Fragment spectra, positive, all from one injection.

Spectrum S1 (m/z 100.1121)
mz: 55.0545, int: 100 <C4H7+ (C2H7N lost)>
mz: 44.0501, int: 78 <C2H6N+ (C4H8 lost)>
mz: 72.9372, int: 74
mz: 71.9294, int: 62
mz: 55.9349, int: 50
mz: 100.1118, int: 37 <C6H14N+ (precursor)>
mz: 72.0803, int: 27 <C4H10N+ (C2H4 lost)>
mz: 58.0293, int: 14
mz: 83.0859, int: 13 <C6H11+ (NH3 lost)>
mz: 82.0657, int: 5
mz: 41.0397, int: 5 <C3H5+ (C3H9N lost)>
mz: 43.0193, int: 3
mz: 58.0638, int: 3
mz: 69.0345, int: 3
mz: 72.0447, int: 3
mz: 42.0333, int: 2
Interpretation: Ion C6H14N+, likely [M+H]+ of C6H13N; structure open. Estimated probability 0.97.
Chance of each structure for C6H13N [M+H]+: CC1CCCCN1, p=0.23 | 4-Methylpiperidine, CC1CCNCC1, p=0.06 | Hexamethyleneimine, C1CCCNCC1, p=0.05 | Cyclohexylamine, NC1CCCCC1, p=0.05 | something else, p=0.61

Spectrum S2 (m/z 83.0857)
mz: 55.0547, int: 100 <C4H7+ (C2H4 lost)>
mz: 41.0392, int: 92 <C3H5+ (C3H6 lost)>
mz: 53.9393, int: 52
mz: 53.0401, int: 25
mz: 54.9474, int: 21
mz: 42.0349, int: 19
mz: 51.0101, int: 11
mz: 66.0418, int: 11
mz: 83.0863, int: 11 <C6H11+ (precursor)>
mz: 56.0487, int: 6
mz: 43.0556, int: 3
mz: 55.0832, int: 2
Interpretation: Composition C6H11+; not identified further. Possibly formed in the source. Estimated probability 0.98.

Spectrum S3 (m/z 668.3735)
mz: 668.3692, int: 100 <C35H48F2N7O4+ (precursor)>
mz: 409.2191, int: 27
mz: 225.0984, int: 20
mz: 537.2767, int: 20
mz: 296.1347, int: 18 <C12H18N5O4+>
mz: 313.1852, int: 6
mz: 381.2194, int: 6
mz: 650.3592, int: 5 <C35H46F2N7O3+ (H2O lost)>
mz: 581.3409, int: 4
mz: 444.2838, int: 3
mz: 297.1388, int: 3
mz: 410.2225, int: 3
mz: 538.2813, int: 3
mz: 615.3208, int: 3 <C35H41F2N6O2+ (2 H2O + NH3 lost)>
mz: 243.1270, int: 3
mz: 555.2769, int: 2 <C30H37F2N4O4+ (C5H11N3 lost)>
mz: 167.0934, int: 2
mz: 278.1200, int: 2
Interpretation: Formula only (level 4): C35H47F2N7O4, [M+H]+.

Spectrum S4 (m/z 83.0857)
mz: 55.0548, int: 100 <C4H7+ (C2H4 lost)>
mz: 54.9470, int: 47
mz: 54.9860, int: 32
mz: 53.9394, int: 30
mz: 41.0393, int: 26 <C3H5+ (C3H6 lost)>
mz: 42.0336, int: 7
mz: 67.0405, int: 4
mz: 65.9424, int: 2
Interpretation: Composition C6H11+; not identified further. Estimated probability 0.94.

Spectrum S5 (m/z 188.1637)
mz: 57.0709, int: 100 <C4H9+ (C6H13NO2 lost)>
mz: 71.0857, int: 47 <C5H11+ (C5H11NO2 lost)>
mz: 118.0648, int: 37
mz: 72.0807, int: 30 <C4H10N+ (C6H12O2 lost)>
mz: 170.1536, int: 30 <C10H20NO+ (H2O lost)>
mz: 111.1175, int: 30 <C8H15+ (C2H7NO2 lost)>
mz: 58.0291, int: 27 <C2H4NO+ (C8H18O lost)>
mz: 69.0695, int: 25 <C5H9+ (C5H13NO2 lost)>
mz: 112.8991, int: 22
mz: 43.0541, int: 21 <C3H7+ (C7H15NO2 lost)>
mz: 128.1070, int: 18 <C7H14NO+ (C3H8O lost)>
mz: 43.0181, int: 18 <C2H3O+ (C8H19NO lost)>
mz: 146.0580, int: 16
mz: 55.0539, int: 15 <C4H7+ (C6H15NO2 lost)>
mz: 142.0651, int: 11
mz: 85.0999, int: 10 <C6H13+ (C4H9NO2 lost)>
mz: 112.0739, int: 9
mz: 74.9355, int: 9
Interpretation: Ion C10H22NO2+, likely [M+H]+ of C10H21NO2; structure open. Estimated probability 0.92.

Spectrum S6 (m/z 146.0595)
mz: 146.0590, int: 100 <C9H8NO+ (precursor)>
mz: 91.0544, int: 25 <C7H7+ (C2HNO lost)>
mz: 57.9352, int: 20
mz: 118.0646, int: 18 <C8H8N+ (CO lost)>
mz: 117.0567, int: 12 <C8H7N+•>
mz: 77.0392, int: 10 <C6H5+ (C3H3NO lost)>
mz: 100.9557, int: 9
mz: 59.9309, int: 7
mz: 65.0392, int: 6 <C5H5+ (C4H3NO lost)>
mz: 117.0684, int: 6
mz: 128.0489, int: 6 <C9H6N+ (H2O lost)>
mz: 87.9998, int: 4
mz: 104.0490, int: 4 <C7H6N+ (C2H2O lost)>
mz: 89.9057, int: 3
mz: 101.0378, int: 3 <C8H5+ (CH3NO lost)>
mz: 100.9333, int: 3
mz: 67.9337, int: 3
mz: 87.0266, int: 2
Interpretation: Composition C9H8NO+; not identified further. Estimated probability 1.00.

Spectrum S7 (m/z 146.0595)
mz: 146.0590, int: 100 <C9H8NO+ (precursor)>
mz: 91.0540, int: 20 <C7H7+ (C2HNO lost)>
mz: 118.0648, int: 19 <C8H8N+ (CO lost)>
mz: 128.0502, int: 19 <C9H6N+ (H2O lost)>
mz: 100.9560, int: 12
mz: 77.0387, int: 11 <C6H5+ (C3H3NO lost)>
mz: 57.9343, int: 8
mz: 117.0572, int: 6 <C8H7N+•>
mz: 85.9450, int: 6
mz: 103.0365, int: 5
mz: 86.9445, int: 5
mz: 67.9363, int: 5
mz: 61.0400, int: 4
mz: 90.9040, int: 4
mz: 74.0589, int: 3
mz: 104.0507, int: 3
mz: 74.0144, int: 2
mz: 82.0634, int: 2
Interpretation: Composition C9H8NO+; not identified further. Class: Quinolines and derivatives. Estimated probability 1.00.

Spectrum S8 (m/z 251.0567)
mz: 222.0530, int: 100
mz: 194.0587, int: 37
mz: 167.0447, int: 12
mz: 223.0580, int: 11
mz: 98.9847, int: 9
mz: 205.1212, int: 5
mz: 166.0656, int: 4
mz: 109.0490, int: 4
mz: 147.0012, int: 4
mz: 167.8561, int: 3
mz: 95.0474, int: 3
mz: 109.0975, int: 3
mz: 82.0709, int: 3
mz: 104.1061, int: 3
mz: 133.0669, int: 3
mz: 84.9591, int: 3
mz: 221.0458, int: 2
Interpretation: No confident match or formula.

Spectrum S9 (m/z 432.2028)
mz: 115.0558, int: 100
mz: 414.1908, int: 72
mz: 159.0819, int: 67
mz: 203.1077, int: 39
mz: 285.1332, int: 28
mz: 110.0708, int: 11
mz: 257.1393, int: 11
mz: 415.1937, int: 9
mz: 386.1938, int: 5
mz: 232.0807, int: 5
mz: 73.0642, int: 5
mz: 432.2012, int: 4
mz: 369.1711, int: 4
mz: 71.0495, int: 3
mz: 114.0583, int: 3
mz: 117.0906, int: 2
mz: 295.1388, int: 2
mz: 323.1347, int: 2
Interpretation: Unassigned.

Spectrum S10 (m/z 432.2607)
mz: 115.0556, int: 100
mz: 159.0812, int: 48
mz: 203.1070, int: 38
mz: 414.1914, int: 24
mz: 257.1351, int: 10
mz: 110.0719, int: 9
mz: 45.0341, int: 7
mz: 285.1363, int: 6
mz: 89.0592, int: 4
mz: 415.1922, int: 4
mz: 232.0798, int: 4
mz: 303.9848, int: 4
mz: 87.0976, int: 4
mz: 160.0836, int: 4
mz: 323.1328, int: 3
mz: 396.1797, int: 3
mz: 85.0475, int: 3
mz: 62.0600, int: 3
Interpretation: Unknown.

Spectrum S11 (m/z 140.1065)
mz: 111.0684, int: 100
mz: 54.9475, int: 93
mz: 140.1067, int: 77 <C8H14NO+ (precursor)>
mz: 95.0858, int: 48 <C7H11+ (CH3NO lost)>
mz: 122.0969, int: 47 <C8H12N+ (H2O lost)>
mz: 55.0546, int: 47 <C4H7+ (C4H7NO lost)>
mz: 110.0593, int: 45 <C6H8NO+ (C2H6 lost)>
mz: 83.9293, int: 44
mz: 67.0542, int: 39 <C5H7+ (C3H7NO lost)>
mz: 112.0770, int: 35
mz: 56.0497, int: 32 <C3H6N+ (C5H8O lost)>
mz: 96.0788, int: 29
mz: 123.0805, int: 24 <C8H11O+ (NH3 lost)>
mz: 57.9346, int: 22
mz: 70.0656, int: 22 <C4H8N+ (C4H6O lost)>
mz: 105.0691, int: 21 <C8H9+ (H2O + NH3 lost)>
mz: 83.0501, int: 20 <C5H7O+ (C3H7N lost)>
mz: 84.0555, int: 18
Interpretation: Ion C8H14NO+, likely [M+H]+ of C8H13NO; structure open. Estimated probability 0.97.

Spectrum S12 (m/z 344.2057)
mz: 344.2057, int: 100 <C17H30NO6+ (precursor)>
mz: 85.0286, int: 80 <C4H5O2+>
mz: 239.1264, int: 80 <C13H19O4+ (C4H11NO2 lost)>
mz: 95.0857, int: 75 <C7H11+>
mz: 165.0917, int: 35 <C10H13O2+ (C7H17NO4 lost)>
mz: 60.0813, int: 30 <C3H10N+>
mz: 137.0952, int: 25 <C9H13O+>
mz: 267.1226, int: 18 <C14H19O5+ (C3H11NO lost)>
mz: 286.1103, int: 15
mz: 119.0853, int: 14 <C9H11+>
mz: 144.1006, int: 11 <C7H14NO2+>
mz: 147.0791, int: 8 <C10H11O+ (C7H19NO5 lost)>
mz: 132.0114, int: 8
mz: 121.0761, int: 7
mz: 109.1000, int: 5 <C8H13+>
mz: 183.0995, int: 5
mz: 86.0313, int: 5
mz: 155.1052, int: 4 <C9H15O2+ (C8H15NO4 lost)>
Interpretation: Fragments are those of a acylcarnitine. Mass fits CAR 10:2;O2, C17H29NO6, as [M+H]+.

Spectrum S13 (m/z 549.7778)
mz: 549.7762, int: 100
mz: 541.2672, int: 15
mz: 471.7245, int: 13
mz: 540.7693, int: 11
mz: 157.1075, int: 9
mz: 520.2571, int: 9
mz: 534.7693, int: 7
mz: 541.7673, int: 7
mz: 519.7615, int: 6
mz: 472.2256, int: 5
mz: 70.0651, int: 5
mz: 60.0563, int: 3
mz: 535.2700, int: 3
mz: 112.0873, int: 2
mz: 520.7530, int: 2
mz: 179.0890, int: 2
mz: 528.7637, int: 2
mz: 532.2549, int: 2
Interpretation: Unknown.

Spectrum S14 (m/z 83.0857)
mz: 55.0544, int: 100 <C4H7+ (C2H4 lost)>
mz: 54.9471, int: 65
mz: 41.0386, int: 46 <C3H5+ (C3H6 lost)>
mz: 53.9389, int: 31
mz: 53.0385, int: 18 <C4H5+ (C2H6 lost)>
mz: 66.0421, int: 18
mz: 41.9883, int: 18
mz: 56.0491, int: 9
mz: 54.0336, int: 8
mz: 57.0132, int: 5
mz: 68.9524, int: 4
Interpretation: Composition C6H11+; not identified further. Estimated probability 0.94.

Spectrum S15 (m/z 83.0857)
mz: 55.0546, int: 100 <C4H7+ (C2H4 lost)>
mz: 53.9396, int: 73
mz: 41.0391, int: 73 <C3H5+ (C3H6 lost)>
mz: 53.0393, int: 66 <C4H5+ (C2H6 lost)>
mz: 54.9473, int: 48
mz: 68.0375, int: 30
mz: 62.9647, int: 19
mz: 42.0328, int: 14
mz: 40.9709, int: 4
Interpretation: Composition C6H11+; not identified further. Estimated probability 0.94.

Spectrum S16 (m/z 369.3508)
mz: 147.1159, int: 100 <C11H15+>
mz: 369.3518, int: 87 <C27H45+ (precursor)>
mz: 109.1006, int: 87 <C8H13+>
mz: 161.1321, int: 74 <C12H17+>
mz: 135.1154, int: 48 <C10H15+>
mz: 71.0865, int: 33 <C5H11+>
mz: 259.2383, int: 33
mz: 57.0692, int: 32 <C4H9+>
mz: 175.1476, int: 32 <C13H19+ (C14H26 lost)>
mz: 81.0692, int: 32 <C6H9+>
mz: 149.1327, int: 28 <C11H17+>
mz: 107.0853, int: 26 <C8H11+>
mz: 95.0841, int: 26 <C7H11+>
mz: 97.0995, int: 23
mz: 243.2093, int: 19 <C18H27+ (C9H18 lost)>
mz: 203.1810, int: 19
mz: 162.1336, int: 18
mz: 83.0845, int: 16 <C6H11+>
Interpretation: Composition C27H45+; not identified further. Class: Steroids and steroid derivatives. Estimated probability 1.00.

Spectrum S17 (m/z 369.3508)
mz: 369.3503, int: 100 <C27H45+ (precursor)>
mz: 161.1328, int: 61 <C12H17+>
mz: 147.1169, int: 52 <C11H15+>
mz: 57.0695, int: 38 <C4H9+>
mz: 95.0851, int: 29 <C7H11+>
mz: 135.1182, int: 27
mz: 97.1015, int: 25 <C7H13+>
mz: 81.0700, int: 20 <C6H9+>
mz: 107.0852, int: 20 <C8H11+>
mz: 119.0831, int: 18
mz: 233.2285, int: 16
mz: 133.0995, int: 16
mz: 149.1317, int: 15 <C11H17+>
mz: 71.0858, int: 13 <C5H11+>
mz: 287.2695, int: 13
mz: 323.9979, int: 13
mz: 273.2524, int: 13
mz: 123.1154, int: 12 <C9H15+>
Interpretation: Level 4: C27H45+.

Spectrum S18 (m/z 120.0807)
mz: 103.0546, int: 100 <C8H7+ (NH3 lost)>
mz: 77.0382, int: 89 <C6H5+ (C2H5N lost)>
mz: 55.9353, int: 56
mz: 120.0788, int: 40
mz: 91.0545, int: 24 <C7H7+ (CH3N lost)>
mz: 59.0727, int: 21
mz: 93.0689, int: 21 <C7H9+ (HCN lost)>
mz: 78.0455, int: 16 <C6H6+•>
mz: 67.0275, int: 16
mz: 69.9383, int: 14
mz: 61.0835, int: 11
mz: 94.0392, int: 11
mz: 56.0494, int: 11 <C3H6N+ (C5H4 lost)>
mz: 92.0469, int: 9
mz: 74.0059, int: 8
mz: 103.0291, int: 8
mz: 105.0656, int: 8
mz: 118.0695, int: 7
Interpretation: Composition C8H10N+; not identified further. Estimated probability 0.99.

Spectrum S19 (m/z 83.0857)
mz: 55.0542, int: 100 <C4H7+ (C2H4 lost)>
mz: 41.0400, int: 31
mz: 56.0497, int: 17
mz: 54.9474, int: 11
mz: 43.0536, int: 6 <C3H7+ (C3H4 lost)>
mz: 54.9855, int: 5
mz: 57.0326, int: 3
Interpretation: Composition C6H11+; not identified further. Estimated probability 0.94.

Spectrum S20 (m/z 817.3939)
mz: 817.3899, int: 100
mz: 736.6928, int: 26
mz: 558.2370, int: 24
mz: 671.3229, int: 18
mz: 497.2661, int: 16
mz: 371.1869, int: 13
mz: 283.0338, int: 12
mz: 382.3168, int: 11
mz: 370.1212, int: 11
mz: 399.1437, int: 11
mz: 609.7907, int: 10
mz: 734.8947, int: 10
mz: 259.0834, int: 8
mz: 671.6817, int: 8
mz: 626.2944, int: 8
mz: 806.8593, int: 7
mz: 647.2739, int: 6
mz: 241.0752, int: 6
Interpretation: No annotation.

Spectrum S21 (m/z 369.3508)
mz: 147.1158, int: 100 <C11H15+>
mz: 161.1316, int: 94 <C12H17+>
mz: 369.3487, int: 81 <C27H45+ (precursor)>
mz: 135.1176, int: 68 <C10H15+>
mz: 95.0856, int: 57 <C7H11+>
mz: 109.1008, int: 49 <C8H13+>
mz: 203.1783, int: 42 <C15H23+ (C12H22 lost)>
mz: 137.1316, int: 39 <C10H17+>
mz: 259.2428, int: 36 <C19H31+ (C8H14 lost)>
mz: 163.1450, int: 33
mz: 215.1798, int: 30 <C16H23+ (C11H22 lost)>
mz: 111.1157, int: 30 <C8H15+>
mz: 107.0861, int: 29 <C8H11+>
mz: 81.0690, int: 29 <C6H9+>
mz: 243.2085, int: 25 <C18H27+ (C9H18 lost)>
mz: 149.1301, int: 24
mz: 86.0954, int: 24
mz: 148.1163, int: 23
Interpretation: The ion is best explained as C27H45+.

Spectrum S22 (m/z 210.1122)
mz: 122.0963, int: 100 <C8H12N+ (C3H4O3 lost)>
mz: 164.1059, int: 76 <C10H14NO+ (CH2O2 lost)>
mz: 121.0888, int: 34 <C8H11N+•>
mz: 93.0701, int: 28 <C7H9+ (C4H7NO3 lost)>
mz: 152.0700, int: 21 <C8H10NO2+ (C3H6O lost)>
mz: 108.0805, int: 19 <C7H10N+ (C4H6O3 lost)>
mz: 210.1095, int: 18
mz: 70.0647, int: 18 <C4H8N+ (C7H8O3 lost)>
mz: 168.0979, int: 17
mz: 191.9568, int: 16
mz: 147.9280, int: 15
mz: 120.0812, int: 15 <C8H10N+ (C3H6O3 lost)>
mz: 153.0799, int: 14
mz: 166.0880, int: 13
mz: 105.0316, int: 13
mz: 137.0833, int: 11 <C8H11NO+•>
mz: 94.0629, int: 11
mz: 86.0597, int: 10 <C4H8NO+ (C7H8O2 lost)>
Interpretation: Ion C11H16NO3+, likely [M+H]+ of C11H15NO3; structure open. Estimated probability 0.95.

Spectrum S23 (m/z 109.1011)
mz: 41.0391, int: 100 <C3H5+ (C5H8 lost)>
mz: 67.0550, int: 92 <C5H7+ (C3H6 lost)>
mz: 53.0389, int: 77 <C4H5+ (C4H8 lost)>
mz: 65.0386, int: 40 <C5H5+ (C3H8 lost)>
mz: 79.0536, int: 32 <C6H7+ (C2H6 lost)>
mz: 43.0555, int: 24
mz: 92.0484, int: 18
mz: 66.0337, int: 17
mz: 80.0605, int: 17
mz: 55.0535, int: 17 <C4H7+ (C4H6 lost)>
mz: 77.0376, int: 14
mz: 80.9371, int: 14
mz: 94.0614, int: 14
mz: 94.0393, int: 11
mz: 93.0546, int: 11
mz: 91.0525, int: 8
mz: 105.0687, int: 8
mz: 81.0694, int: 3
Interpretation: Composition C8H13+; not identified further. Estimated probability 0.95.

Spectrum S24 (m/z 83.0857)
mz: 55.0538, int: 100 <C4H7+ (C2H4 lost)>
mz: 54.9469, int: 52
mz: 41.0392, int: 37 <C3H5+ (C3H6 lost)>
mz: 53.9395, int: 33
mz: 49.9883, int: 19
mz: 56.0498, int: 12
mz: 42.0337, int: 4
Interpretation: Composition C6H11+; not identified further. Estimated probability 0.94.

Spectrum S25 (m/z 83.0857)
mz: 55.0545, int: 100 <C4H7+ (C2H4 lost)>
mz: 41.0391, int: 39 <C3H5+ (C3H6 lost)>
mz: 54.9471, int: 29
mz: 53.9399, int: 25
mz: 54.0336, int: 11
mz: 42.0329, int: 9
mz: 40.0172, int: 4
mz: 54.9679, int: 2
Interpretation: Composition C6H11+; not identified further. Estimated probability 0.94.

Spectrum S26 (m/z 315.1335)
mz: 297.1212, int: 100 <C17H17N2O3+ (H2O lost)>
mz: 269.1271, int: 92 <C16H17N2O2+ (CH2O2 lost)>
mz: 315.1322, int: 90 <C17H19N2O4+ (precursor)>
mz: 149.0714, int: 51 <C8H9N2O+ (C9H10O3 lost)>
mz: 168.0474, int: 37
mz: 136.0756, int: 24 <C8H10NO+ (C9H9NO3 lost)>
mz: 137.0820, int: 19 <C8H11NO+•>
mz: 283.1253, int: 11
mz: 181.0401, int: 11
mz: 91.0534, int: 10 <C7H7+>
mz: 232.1338, int: 10 <C14H18NO2+ (C3HNO2 lost)>
mz: 287.1393, int: 10 <C16H19N2O3+ (CO lost)>
mz: 199.0934, int: 9
mz: 190.0871, int: 8 <C11H12NO2+ (C6H7NO2 lost)>
mz: 226.8757, int: 8
mz: 187.1435, int: 8
mz: 129.1029, int: 8 <C6H13N2O+ (C11H6O3 lost)>
mz: 167.8842, int: 8
Interpretation: Ion C17H19N2O4+, likely [M+H]+ of C17H18N2O4; structure open. Estimated probability 0.92.

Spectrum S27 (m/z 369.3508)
mz: 147.1165, int: 100 <C11H15+>
mz: 369.3504, int: 80 <C27H45+ (precursor)>
mz: 57.0700, int: 61 <C4H9+>
mz: 161.1311, int: 55 <C12H17+>
mz: 109.1006, int: 52 <C8H13+>
mz: 175.1465, int: 47 <C13H19+ (C14H26 lost)>
mz: 81.0697, int: 38 <C6H9+>
mz: 243.2080, int: 25
mz: 259.2390, int: 25
mz: 193.1915, int: 24
mz: 123.1136, int: 23
mz: 149.1306, int: 22
mz: 83.0853, int: 21 <C6H11+>
mz: 215.1778, int: 21 <C16H23+ (C11H22 lost)>
mz: 111.1159, int: 20 <C8H15+>
mz: 135.1174, int: 20 <C10H15+>
mz: 105.0700, int: 19 <C8H9+>
mz: 60.0442, int: 17
Interpretation: Composition C27H45+; not identified further. Class: Steroids and steroid derivatives. Estimated probability 1.00.

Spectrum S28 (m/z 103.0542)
mz: 77.0386, int: 100 <C6H5+ (C2H2 lost)>
mz: 51.0233, int: 20 <C4H3+ (C4H4 lost)>
mz: 103.0549, int: 13 <C8H7+ (precursor)>
mz: 72.9367, int: 4
mz: 44.9920, int: 3
Interpretation: Composition C8H7+; not identified further. Estimated probability 0.99.

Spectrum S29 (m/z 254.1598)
mz: 70.0653, int: 100 <C4H8N+ (C7H12N4O2 lost)>
mz: 195.1120, int: 67 <C10H15N2O2+ (CH5N3 lost)>
mz: 60.0453, int: 33 <C2H6NO+ (C9H14N4O lost)>
mz: 120.0804, int: 23 <C8H10N+ (C3H10N4O2 lost)>
mz: 175.1178, int: 17 <C6H15N4O2+ (C5H5N lost)>
mz: 167.1165, int: 13
mz: 254.1591, int: 11 <C11H20N5O2+ (precursor)>
mz: 194.1271, int: 11 <C10H16N3O+ (CH4N2O lost)>
mz: 112.0866, int: 7 <C5H10N3+ (C6H10N2O2 lost)>
mz: 116.0697, int: 7 <C5H10NO2+ (C6H10N4 lost)>
mz: 190.0963, int: 6 <C10H12N3O+ (CH8N2O lost)>
mz: 125.0704, int: 6 <C6H9N2O+ (C5H11N3O lost)>
mz: 124.0865, int: 6 <C6H10N3+ (C5H10N2O2 lost)>
mz: 158.0920, int: 5 <C6H12N3O2+ (C5H8N2 lost)>
mz: 98.0595, int: 5 <C5H8NO+ (C6H12N4O lost)>
mz: 151.1217, int: 5 <C9H15N2+ (C2H5N3O2 lost)>
mz: 115.0866, int: 4 <C5H11N2O+ (C6H9N3O lost)>
mz: 237.1329, int: 4 <C11H17N4O2+ (NH3 lost)>
Interpretation: Ion C11H20N5O2+, likely [M+H]+ of C11H19N5O2; structure open. Class: Carboxylic acids and derivatives. Estimated probability 0.92.
Chance of each structure for C11H19N5O2 [M+H]+: Verpacamide A, NC(N)=NCCCC1NC(=O)C2CCCN2C1=O, p=0.26 | something else, p=0.74

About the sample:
Source: Homo sapiens
Acquired on: 6545 Q-TOF LC/MS
Data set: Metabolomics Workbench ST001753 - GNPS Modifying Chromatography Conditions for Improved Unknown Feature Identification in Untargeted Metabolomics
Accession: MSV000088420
